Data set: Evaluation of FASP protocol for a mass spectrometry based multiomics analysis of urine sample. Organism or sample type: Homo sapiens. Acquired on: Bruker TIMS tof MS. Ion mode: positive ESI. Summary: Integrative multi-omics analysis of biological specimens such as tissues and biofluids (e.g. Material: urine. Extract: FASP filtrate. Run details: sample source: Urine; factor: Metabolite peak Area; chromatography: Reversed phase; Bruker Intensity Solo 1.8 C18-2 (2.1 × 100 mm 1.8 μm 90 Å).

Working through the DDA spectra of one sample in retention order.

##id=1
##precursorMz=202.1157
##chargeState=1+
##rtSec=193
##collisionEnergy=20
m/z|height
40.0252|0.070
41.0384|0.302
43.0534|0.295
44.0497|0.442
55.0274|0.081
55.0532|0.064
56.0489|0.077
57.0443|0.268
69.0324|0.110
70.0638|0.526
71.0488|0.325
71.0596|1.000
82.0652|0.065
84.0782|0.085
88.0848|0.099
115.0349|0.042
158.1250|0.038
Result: Ion C8H16N3O3+, likely [M+H]+ of C8H15N3O3; structure open. Estimated probability 0.96.
Annotated peaks: 88.0848 C3H10N3+; 82.0652 C5H8N+; 71.0596 C3H7N2+; 71.0488 C4H7O+; 70.0638 C4H8N+; 69.0324 C4H5O+; 57.0443 C2H5N2+; 56.0489 C3H6N+; 55.0532 C4H7+; 55.0274 C2H3N2+; 44.0497 C2H6N+; 43.0534 C3H7+; 41.0384 C3H5+
Possible structures for C8H15N3O3 [M+H]+ (probability): 2-Oxo-5-(3,3-dimethylguanidine-1-yl)pentanoic acid, CN(C)C(N)=NCCCC(=O)C(=O)O: 34%; 5-(3,3'-dimethylguanidino)-2-oxopentanoate, CN=C(NC)NCCCC(=O)C(=O)O: 26%; CN(C)NC=NCCCC(=O)C(=O)O: 5%; something else: 35%

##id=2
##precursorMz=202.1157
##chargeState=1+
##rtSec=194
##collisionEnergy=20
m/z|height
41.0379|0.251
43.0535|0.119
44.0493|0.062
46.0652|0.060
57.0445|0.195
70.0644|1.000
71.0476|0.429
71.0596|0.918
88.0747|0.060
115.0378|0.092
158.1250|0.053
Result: Ion C8H16N3O3+, likely [M+H]+ of C8H15N3O3; structure open. Class: Carboxylic acids and derivatives. Estimated probability 0.98.
Annotated peaks: 115.0378 C5H7O3+ (loss of C3H9N3); 88.0747 C4H10NO+; 71.0596 C3H7N2+; 71.0476 C4H7O+; 70.0644 C4H8N+; 57.0445 C2H5N2+; 46.0652 C2H8N+; 44.0493 C2H6N+; 43.0535 C3H7+; 41.0379 C3H5+
Possible structures for C8H15N3O3 [M+H]+ (probability): 2-Oxo-5-(3,3-dimethylguanidine-1-yl)pentanoic acid, CN(C)C(N)=NCCCC(=O)C(=O)O: 35%; 5-(3,3'-dimethylguanidino)-2-oxopentanoate, CN=C(NC)NCCCC(=O)C(=O)O: 26%; CN(C)NC=NCCCC(=O)C(=O)O: 5%; something else: 34%

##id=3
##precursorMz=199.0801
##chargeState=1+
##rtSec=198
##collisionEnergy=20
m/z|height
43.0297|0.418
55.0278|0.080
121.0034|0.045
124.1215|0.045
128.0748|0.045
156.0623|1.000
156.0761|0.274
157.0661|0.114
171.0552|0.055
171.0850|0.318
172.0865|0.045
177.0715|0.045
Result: Ion C7H11N4O3+, likely [M+H]+ of C7H10N4O3; structure open. Estimated probability 0.92.
Annotated peaks: 171.0850 C6H11N4O2+ (loss of CO); 156.0761 C6H10N3O2+ (loss of HNCO); 55.0278 C2H3N2+
Possible structures for C7H10N4O3 [M+H]+ (probability): N-(2-amino-4,6-dimethoxypyrimidin-5-yl)formamide, COc1nc(N)nc(OC)c1NC=O: 10%; 6-Amino-5-(N-methylformylamino)-1-methyluracil, CN(C=O)c1c(N)n(C)c(=O)[nH]c1=O: 3%; something else: 87%

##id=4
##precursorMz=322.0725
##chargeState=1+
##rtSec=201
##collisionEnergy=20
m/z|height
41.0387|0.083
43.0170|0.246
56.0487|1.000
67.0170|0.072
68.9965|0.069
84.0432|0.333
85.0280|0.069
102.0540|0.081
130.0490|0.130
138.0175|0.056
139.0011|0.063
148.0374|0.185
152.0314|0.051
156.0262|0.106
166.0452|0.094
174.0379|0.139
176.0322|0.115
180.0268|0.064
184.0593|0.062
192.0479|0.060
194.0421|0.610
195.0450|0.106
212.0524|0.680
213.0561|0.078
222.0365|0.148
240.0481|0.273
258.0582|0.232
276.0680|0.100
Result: Ion C11H16NO10+, likely [M+H]+ of C11H15NO10; structure open. Estimated probability 0.98.
Annotated peaks: 276.0680 C10H14NO8+ (loss of CH2O2); 258.0582 C10H12NO7+ (loss of CH2O2 + H2O); 240.0481 C10H10NO6+ (loss of CH6O4); 212.0524 C9H10NO5+; 194.0421 C9H8NO4+; 192.0479 C6H10NO6+; 184.0593 C8H10NO4+; 180.0268 C8H6NO4+; 176.0322 C9H6NO3+; 174.0379 C6H8NO5+; 148.0374 C8H6NO2+; 138.0175 C6H4NO3+; 130.0490 C5H8NO3+; 102.0540 C4H8NO2+; 85.0280 C4H5O2+; 84.0432 C4H6NO+; 68.9965 C3HO2+; 67.0170 C4H3O+; 56.0487 C3H6N+; 43.0170 C2H3O+; 41.0387 C3H5+
Possible structures for C11H15NO10 [M+H]+ (probability): O=C(O)CCC(NC(=O)CC(O)(CC(=O)O)C(=O)O)C(=O)O: 10%; O=C(O)CCC(NC(=O)C(O)(CC(=O)O)CC(=O)O)C(=O)O: 7%; something else: 83%

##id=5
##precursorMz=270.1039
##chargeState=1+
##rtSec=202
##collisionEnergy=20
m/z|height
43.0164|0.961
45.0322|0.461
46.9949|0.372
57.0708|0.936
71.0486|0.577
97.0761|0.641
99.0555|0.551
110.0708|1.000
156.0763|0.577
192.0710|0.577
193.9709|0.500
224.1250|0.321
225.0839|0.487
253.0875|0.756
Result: Ion formula C9H17N3NaO5+; adduct and structure open. Another ion of the same compound would help confirm this. Estimated probability 0.91.
Annotated peaks: 225.0839 C8H14N2NaO4+ (loss of CH3NO); 156.0763 C6H10N3O2+; 110.0708 C5H8N3+; 99.0555 C4H7N2O+; 97.0761 C5H9N2+; 71.0486 C4H7O+; 57.0708 C4H9+; 45.0322 C2H5O+

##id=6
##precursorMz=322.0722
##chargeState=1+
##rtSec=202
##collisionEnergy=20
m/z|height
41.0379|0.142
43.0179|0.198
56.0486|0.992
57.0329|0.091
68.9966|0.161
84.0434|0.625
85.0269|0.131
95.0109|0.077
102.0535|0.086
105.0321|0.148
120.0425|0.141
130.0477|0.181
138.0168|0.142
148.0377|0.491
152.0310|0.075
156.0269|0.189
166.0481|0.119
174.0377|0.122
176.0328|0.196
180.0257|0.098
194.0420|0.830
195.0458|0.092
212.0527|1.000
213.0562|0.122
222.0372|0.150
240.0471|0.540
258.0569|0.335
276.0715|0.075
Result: Ion C11H16NO10+, likely [M+H]+ of C11H15NO10; structure open. Estimated probability 0.98.
Annotated peaks: 276.0715 C10H14NO8+ (loss of CH2O2); 240.0471 C10H10NO6+ (loss of CH6O4); 222.0372 C10H8NO5+; 212.0527 C9H10NO5+; 194.0420 C9H8NO4+; 176.0328 C9H6NO3+; 174.0377 C6H8NO5+; 166.0481 C8H8NO3+; 156.0269 C6H6NO4+; 148.0377 C8H6NO2+; 138.0168 C6H4NO3+; 130.0477 C5H8NO3+; 120.0425 C7H6NO+; 105.0321 C7H5O+; 102.0535 C4H8NO2+; 95.0109 C5H3O2+; 85.0269 C4H5O2+; 84.0434 C4H6NO+; 68.9966 C3HO2+; 57.0329 C3H5O+; 56.0486 C3H6N+; 43.0179 C2H3O+; 41.0379 C3H5+
Possible structures for C11H15NO10 [M+H]+ (probability): O=C(O)CCC(NC(=O)CC(O)(CC(=O)O)C(=O)O)C(=O)O: 10%; O=C(O)CCC(NC(=O)C(O)(CC(=O)O)CC(=O)O)C(=O)O: 7%; something else: 83%

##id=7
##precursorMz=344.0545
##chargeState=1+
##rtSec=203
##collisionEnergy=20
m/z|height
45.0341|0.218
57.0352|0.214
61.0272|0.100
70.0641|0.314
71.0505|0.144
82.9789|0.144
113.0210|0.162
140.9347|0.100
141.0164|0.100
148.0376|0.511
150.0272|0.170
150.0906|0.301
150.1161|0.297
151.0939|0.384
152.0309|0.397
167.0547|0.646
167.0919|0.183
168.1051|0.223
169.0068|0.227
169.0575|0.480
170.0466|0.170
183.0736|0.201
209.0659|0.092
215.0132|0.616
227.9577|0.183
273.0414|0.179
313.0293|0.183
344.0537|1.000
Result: Ion C11H15NNaO10+, likely [M+Na]+ of C11H15NO10; structure open. Class: Carboxylic acids and derivatives. Another ion of the same compound would help confirm this. Estimated probability 0.92.
Annotated peaks: 344.0537 precursor; 215.0132 C6H8NaO7+; 209.0659 C7H13O7+; 167.0547 C5H11O6+; 152.0309 C5H7NNaO3+; 71.0505 C4H7O+; 70.0641 C4H8N+; 61.0272 C2H5O2+; 45.0341 C2H5O+

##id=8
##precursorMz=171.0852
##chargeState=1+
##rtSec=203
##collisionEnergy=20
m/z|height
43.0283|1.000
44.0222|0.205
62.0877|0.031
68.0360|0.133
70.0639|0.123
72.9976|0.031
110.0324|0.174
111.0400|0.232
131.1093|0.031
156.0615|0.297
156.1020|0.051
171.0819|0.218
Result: Ion formula C6H11N4O2+; adduct and structure open. Estimated probability 0.97.
Annotated peaks: 110.0324 C4H4N3O+ (loss of C2H7NO); 70.0639 C4H8N+

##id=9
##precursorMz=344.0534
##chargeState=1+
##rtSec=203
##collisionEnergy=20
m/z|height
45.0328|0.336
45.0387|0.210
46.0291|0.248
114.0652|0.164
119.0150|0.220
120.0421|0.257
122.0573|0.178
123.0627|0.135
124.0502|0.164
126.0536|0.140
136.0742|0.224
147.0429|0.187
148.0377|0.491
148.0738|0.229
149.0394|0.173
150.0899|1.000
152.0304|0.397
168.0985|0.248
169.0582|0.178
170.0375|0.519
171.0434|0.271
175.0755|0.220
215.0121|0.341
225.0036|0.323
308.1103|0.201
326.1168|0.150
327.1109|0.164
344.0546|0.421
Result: Ion C11H15NNaO10+, likely [M+Na]+ of C11H15NO10; structure open. Another ion of the same compound would help confirm this. Estimated probability 0.91.
Annotated peaks: 344.0546 precursor; 225.0036 C9H5O7+; 171.0434 C11H7O2+; 152.0304 C5H7NNaO3+; 147.0429 C9H7O2+; 123.0627 C4H11O4+; 122.0573 C5H9NNaO+; 46.0291 CH4NO+; 45.0328 C2H5O+

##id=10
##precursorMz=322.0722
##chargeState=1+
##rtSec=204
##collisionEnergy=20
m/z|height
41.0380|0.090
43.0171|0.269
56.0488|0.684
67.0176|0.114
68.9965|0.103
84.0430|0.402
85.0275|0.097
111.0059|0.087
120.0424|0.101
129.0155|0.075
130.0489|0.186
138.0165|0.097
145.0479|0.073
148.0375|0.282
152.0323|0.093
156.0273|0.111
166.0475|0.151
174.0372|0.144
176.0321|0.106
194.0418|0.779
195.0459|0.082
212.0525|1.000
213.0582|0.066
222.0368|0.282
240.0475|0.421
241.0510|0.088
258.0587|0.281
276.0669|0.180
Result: Ion C11H16NO10+, likely [M+H]+ of C11H15NO10; structure open. Estimated probability 0.98.
Annotated peaks: 276.0669 C10H14NO8+ (loss of CH2O2); 258.0587 C10H12NO7+ (loss of CH2O2 + H2O); 240.0475 C10H10NO6+ (loss of CH6O4); 222.0368 C10H8NO5+; 212.0525 C9H10NO5+; 176.0321 C9H6NO3+; 174.0372 C6H8NO5+; 166.0475 C8H8NO3+; 156.0273 C6H6NO4+; 152.0323 C7H6NO3+; 148.0375 C8H6NO2+; 145.0479 C6H9O4+; 138.0165 C6H4NO3+; 130.0489 C5H8NO3+; 120.0424 C7H6NO+; 111.0059 C5H3O3+; 85.0275 C4H5O2+; 84.0430 C4H6NO+; 68.9965 C3HO2+; 67.0176 C4H3O+; 56.0488 C3H6N+; 43.0171 C2H3O+; 41.0380 C3H5+
Possible structures for C11H15NO10 [M+H]+ (probability): O=C(O)CCC(NC(=O)CC(O)(CC(=O)O)C(=O)O)C(=O)O: 10%; O=C(O)CCC(NC(=O)C(O)(CC(=O)O)CC(=O)O)C(=O)O: 7%; something else: 83%

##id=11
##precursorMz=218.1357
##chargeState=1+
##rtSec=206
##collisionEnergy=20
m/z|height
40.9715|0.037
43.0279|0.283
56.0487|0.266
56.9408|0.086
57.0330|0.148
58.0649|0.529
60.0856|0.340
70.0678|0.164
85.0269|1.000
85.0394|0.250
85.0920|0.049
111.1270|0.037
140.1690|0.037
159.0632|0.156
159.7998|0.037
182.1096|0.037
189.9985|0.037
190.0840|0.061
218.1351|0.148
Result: Ion formula C10H20NO4+; adduct and structure open. Estimated probability 0.94.
Annotated peaks: 218.1351 precursor; 159.0632 C7H11O4+ (loss of C3H9N); 85.0269 C4H5O2+; 58.0649 C3H8N+; 57.0330 C3H5O+; 56.0487 C3H6N+

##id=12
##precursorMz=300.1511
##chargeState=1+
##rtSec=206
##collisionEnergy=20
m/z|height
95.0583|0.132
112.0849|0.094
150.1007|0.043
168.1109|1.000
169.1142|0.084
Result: Ion C13H22N3O5+, likely [M+H]+ of C13H21N3O5; structure open. Estimated probability 0.90.
Annotated peaks: 168.1109 C8H14N3O+; 150.1007 C8H12N3+; 112.0849 C5H10N3+; 95.0583 C5H7N2+
Possible structures for C13H21N3O5 [M+H]+ (probability): CCC(=O)NCCc1cn(C2OC(CO)C(O)C2O)cn1: 35%; something else: 65%

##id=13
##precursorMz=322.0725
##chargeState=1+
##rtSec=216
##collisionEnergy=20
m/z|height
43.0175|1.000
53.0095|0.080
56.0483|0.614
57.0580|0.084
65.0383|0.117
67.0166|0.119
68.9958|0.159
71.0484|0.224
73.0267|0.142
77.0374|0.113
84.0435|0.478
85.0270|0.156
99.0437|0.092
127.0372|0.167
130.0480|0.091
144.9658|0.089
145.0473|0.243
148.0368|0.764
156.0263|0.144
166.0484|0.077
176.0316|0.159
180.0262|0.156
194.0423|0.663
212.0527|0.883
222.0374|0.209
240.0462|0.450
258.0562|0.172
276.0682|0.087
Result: Ion C11H16NO10+, likely [M+H]+ of C11H15NO10; structure open. Estimated probability 0.94.
Annotated peaks: 276.0682 C10H14NO8+ (loss of CH2O2); 222.0374 C10H8NO5+; 212.0527 C9H10NO5+; 194.0423 C9H8NO4+; 176.0316 C9H6NO3+; 166.0484 C8H8NO3+; 148.0368 C8H6NO2+; 145.0473 C6H9O4+; 130.0480 C5H8NO3+; 127.0372 C6H7O3+; 99.0437 C5H7O2+; 85.0270 C4H5O2+; 84.0435 C4H6NO+; 77.0374 C6H5+; 73.0267 C3H5O2+; 71.0484 C4H7O+; 68.9958 C3HO2+; 67.0166 C4H3O+; 65.0383 C5H5+; 56.0483 C3H6N+; 43.0175 C2H3O+
Possible structures for C11H15NO10 [M+H]+ (probability): O=C(O)CCC(NC(=O)CC(O)(CC(=O)O)C(=O)O)C(=O)O: 10%; O=C(O)CCC(NC(=O)C(O)(CC(=O)O)CC(=O)O)C(=O)O: 7%; something else: 83%

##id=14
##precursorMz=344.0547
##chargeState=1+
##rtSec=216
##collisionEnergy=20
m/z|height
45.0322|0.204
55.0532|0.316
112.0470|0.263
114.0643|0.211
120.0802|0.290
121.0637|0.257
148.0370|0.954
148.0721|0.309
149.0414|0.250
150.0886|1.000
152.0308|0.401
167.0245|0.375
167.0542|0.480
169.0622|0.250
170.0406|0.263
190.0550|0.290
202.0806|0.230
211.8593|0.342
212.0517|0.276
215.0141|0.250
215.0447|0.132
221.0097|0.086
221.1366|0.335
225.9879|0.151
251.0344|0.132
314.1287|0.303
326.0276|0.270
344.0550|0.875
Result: Ion C11H15NNaO10+, likely [M+Na]+ of C11H15NO10; structure open. Another ion of the same compound would help confirm this. Estimated probability 0.92.
Annotated peaks: 344.0550 precursor; 251.0344 C6H12NaO9+ (loss of C5H3NO); 215.0141 C6H8NaO7+; 212.0517 C7H11NNaO5+; 170.0406 C5H9NNaO4+; 169.0622 C10H10NaO+; 167.0542 C5H11O6+; 152.0308 C5H7NNaO3+; 150.0886 C7H13NNaO+; 148.0721 C7H11NNaO+; 121.0637 C8H9O+; 120.0802 C8H10N+; 55.0532 C4H7+; 45.0322 C2H5O+

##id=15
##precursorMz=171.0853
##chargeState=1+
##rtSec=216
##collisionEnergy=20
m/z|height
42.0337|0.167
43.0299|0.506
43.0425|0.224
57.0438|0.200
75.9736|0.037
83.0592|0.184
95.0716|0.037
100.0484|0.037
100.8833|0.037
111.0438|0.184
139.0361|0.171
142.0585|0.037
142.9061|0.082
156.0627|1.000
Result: Ion formula C6H11N4O2+; adduct and structure open. Estimated probability 1.00.
Annotated peaks: 83.0592 C4H7N2+ (loss of C2H4N2O2); 57.0438 C2H5N2+; 42.0337 C2H4N+

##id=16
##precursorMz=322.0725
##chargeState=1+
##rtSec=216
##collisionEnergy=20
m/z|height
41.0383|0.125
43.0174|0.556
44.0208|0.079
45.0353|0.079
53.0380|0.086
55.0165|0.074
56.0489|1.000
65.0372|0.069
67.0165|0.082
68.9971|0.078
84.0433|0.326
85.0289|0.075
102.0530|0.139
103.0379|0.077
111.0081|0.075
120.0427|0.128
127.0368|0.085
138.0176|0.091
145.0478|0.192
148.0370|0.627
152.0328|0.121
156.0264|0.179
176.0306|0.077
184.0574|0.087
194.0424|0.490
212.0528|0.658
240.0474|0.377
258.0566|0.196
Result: Ion C11H16NO10+, likely [M+H]+ of C11H15NO10; structure open. Estimated probability 0.96.
Annotated peaks: 240.0474 C10H10NO6+ (loss of CH6O4); 212.0528 C9H10NO5+; 194.0424 C9H8NO4+; 152.0328 C7H6NO3+; 148.0370 C8H6NO2+; 145.0478 C6H9O4+; 138.0176 C6H4NO3+; 127.0368 C6H7O3+; 120.0427 C7H6NO+; 111.0081 C5H3O3+; 103.0379 C4H7O3+; 102.0530 C4H8NO2+; 85.0289 C4H5O2+; 84.0433 C4H6NO+; 68.9971 C3HO2+; 67.0165 C4H3O+; 65.0372 C5H5+; 56.0489 C3H6N+; 55.0165 C3H3O+; 53.0380 C4H5+; 43.0174 C2H3O+; 41.0383 C3H5+
Possible structures for C11H15NO10 [M+H]+ (probability): O=C(O)CCC(NC(=O)CC(O)(CC(=O)O)C(=O)O)C(=O)O: 10%; O=C(O)CCC(NC(=O)C(O)(CC(=O)O)CC(=O)O)C(=O)O: 7%; something else: 83%

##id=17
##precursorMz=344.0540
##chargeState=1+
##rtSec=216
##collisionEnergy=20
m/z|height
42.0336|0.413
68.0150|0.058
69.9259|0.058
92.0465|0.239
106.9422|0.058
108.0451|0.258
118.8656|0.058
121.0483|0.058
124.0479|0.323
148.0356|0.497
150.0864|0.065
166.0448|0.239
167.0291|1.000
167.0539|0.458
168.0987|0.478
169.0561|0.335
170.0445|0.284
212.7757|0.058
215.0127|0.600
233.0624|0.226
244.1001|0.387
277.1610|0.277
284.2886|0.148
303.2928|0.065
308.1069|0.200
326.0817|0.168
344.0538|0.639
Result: Ion C11H15NNaO10+, likely [M+Na]+ of C11H15NO10; structure open. Another ion of the same compound would help confirm this. Estimated probability 0.92.
Annotated peaks: 344.0538 precursor; 215.0127 C6H8NaO7+; 170.0445 C7H8NO4+; 167.0539 C5H11O6+; 167.0291 C6H8NaO4+; 166.0448 C6H9NNaO3+; 150.0864 C7H13NNaO+; 148.0356 C6H7NNaO2+; 121.0483 C4H9O4+; 108.0451 C6H6NO+; 92.0465 C4H7NNa+; 42.0336 C2H4N+

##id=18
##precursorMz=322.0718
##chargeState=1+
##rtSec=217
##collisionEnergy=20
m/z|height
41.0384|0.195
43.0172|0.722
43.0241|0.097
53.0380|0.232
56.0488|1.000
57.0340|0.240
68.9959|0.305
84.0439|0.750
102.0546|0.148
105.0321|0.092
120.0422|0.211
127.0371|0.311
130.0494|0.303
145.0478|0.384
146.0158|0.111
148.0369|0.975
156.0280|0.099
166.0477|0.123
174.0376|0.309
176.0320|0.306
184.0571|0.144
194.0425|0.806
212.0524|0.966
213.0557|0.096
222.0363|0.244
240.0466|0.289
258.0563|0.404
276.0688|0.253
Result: Ion C11H16NO10+, likely [M+H]+ of C11H15NO10; structure open. Estimated probability 0.97.
Annotated peaks: 276.0688 C10H14NO8+ (loss of CH2O2); 212.0524 C9H10NO5+; 194.0425 C9H8NO4+; 176.0320 C9H6NO3+; 174.0376 C6H8NO5+; 166.0477 C8H8NO3+; 156.0280 C6H6NO4+; 148.0369 C8H6NO2+; 145.0478 C6H9O4+; 130.0494 C5H8NO3+; 127.0371 C6H7O3+; 120.0422 C7H6NO+; 105.0321 C7H5O+; 102.0546 C4H8NO2+; 84.0439 C4H6NO+; 68.9959 C3HO2+; 57.0340 C3H5O+; 56.0488 C3H6N+; 53.0380 C4H5+; 43.0172 C2H3O+; 41.0384 C3H5+
Possible structures for C11H15NO10 [M+H]+ (probability): O=C(O)CCC(NC(=O)CC(O)(CC(=O)O)C(=O)O)C(=O)O: 10%; O=C(O)CCC(NC(=O)C(O)(CC(=O)O)CC(=O)O)C(=O)O: 7%; something else: 83%

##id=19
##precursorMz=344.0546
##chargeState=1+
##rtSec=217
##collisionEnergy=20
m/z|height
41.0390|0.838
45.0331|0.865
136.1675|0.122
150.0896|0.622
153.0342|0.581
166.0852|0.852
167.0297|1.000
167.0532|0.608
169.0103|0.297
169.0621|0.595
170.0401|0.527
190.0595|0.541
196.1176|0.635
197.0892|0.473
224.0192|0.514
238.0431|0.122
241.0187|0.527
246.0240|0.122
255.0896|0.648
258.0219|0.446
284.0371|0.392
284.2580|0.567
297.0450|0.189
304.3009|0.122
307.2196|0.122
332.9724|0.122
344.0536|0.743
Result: Ion C11H15NNaO10+, likely [M+Na]+ of C11H15NO10; structure open. Class: Carboxylic acids and derivatives. Another ion of the same compound would help confirm this. Estimated probability 0.92.
Annotated peaks: 344.0536 precursor; 284.0371 C9H11NNaO8+ (loss of C2H4O2); 246.0240 C8H8NO8+ (loss of C3H7NaO2); 241.0187 C6H9O10+; 224.0192 C9H6NO6+; 170.0401 C5H9NNaO4+; 169.0621 C10H10NaO+; 167.0532 C5H11O6+; 167.0297 C6H8NaO4+; 45.0331 C2H5O+; 41.0390 C3H5+

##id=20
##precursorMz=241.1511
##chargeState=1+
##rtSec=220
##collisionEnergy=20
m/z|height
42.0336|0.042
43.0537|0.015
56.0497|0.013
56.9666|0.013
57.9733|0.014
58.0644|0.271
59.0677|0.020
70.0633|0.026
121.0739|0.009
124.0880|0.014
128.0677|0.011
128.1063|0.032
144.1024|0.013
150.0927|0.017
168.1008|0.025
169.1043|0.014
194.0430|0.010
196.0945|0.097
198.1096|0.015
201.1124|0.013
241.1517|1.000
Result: Ion formula C12H21N2O3+; adduct and structure open. Estimated probability 1.00.
Annotated peaks: 241.1517 precursor; 198.1096 C10H16NO3+ (loss of C2H5N); 196.0945 C10H14NO3+ (loss of C2H7N); 168.1008 C9H14NO2+ (loss of C3H7NO); 144.1024 C7H14NO2+ (loss of C5H7NO); 128.1063 C7H14NO+; 70.0633 C4H8N+; 58.0644 C3H8N+; 56.0497 C3H6N+; 43.0537 C3H7+; 42.0336 C2H4N+
Possible structures (probability): N,N-dimethyl-prolyl-proline, C[N+]1(C)CCCC1C(=O)N1CCCC1C(=O)O as [M]+: 30%; CN(C)CCC=CC(=O)N1CCCC1C(=O)O as [M+H]+ (in silico): 3%; something else: 67%
